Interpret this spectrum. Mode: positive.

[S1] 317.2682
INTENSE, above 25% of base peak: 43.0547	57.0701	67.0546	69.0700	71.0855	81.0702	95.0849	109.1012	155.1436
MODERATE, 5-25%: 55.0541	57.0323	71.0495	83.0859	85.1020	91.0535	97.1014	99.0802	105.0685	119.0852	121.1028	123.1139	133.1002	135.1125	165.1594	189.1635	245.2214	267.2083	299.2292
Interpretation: Likely formula C18H36O4 ([M+H]+, ion C18H37O4+).
Fragment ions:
  m/z 43.0547 C3H7+
  m/z 55.0541 C4H7+
  m/z 57.0701 C4H9+
  m/z 67.0546 C5H7+
  m/z 69.0700 C5H9+
  m/z 71.0495 C4H7O+
  m/z 71.0855 C5H11+
  m/z 81.0702 C6H9+
  m/z 83.0859 C6H11+
  m/z 85.1020 C6H13+
  m/z 91.0535 C7H7+
  m/z 95.0849 C7H11+
  m/z 97.1014 C7H13+
  m/z 99.0802 C6H11O+
  m/z 109.1012 C8H13+
  m/z 119.0852 C9H11+
  m/z 133.1002 C10H13+
  m/z 155.1436 C10H19O+
Candidates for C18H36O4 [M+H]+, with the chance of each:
  9,10-Dihydroxystearic acid, CCCCCCCCC(O)C(O)CCCCCCCC(=O)O: 27%
  none of these: 73%

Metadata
Organism or sample type: Homo sapiens
Instrument: 6545 Q-TOF LC/MS
Data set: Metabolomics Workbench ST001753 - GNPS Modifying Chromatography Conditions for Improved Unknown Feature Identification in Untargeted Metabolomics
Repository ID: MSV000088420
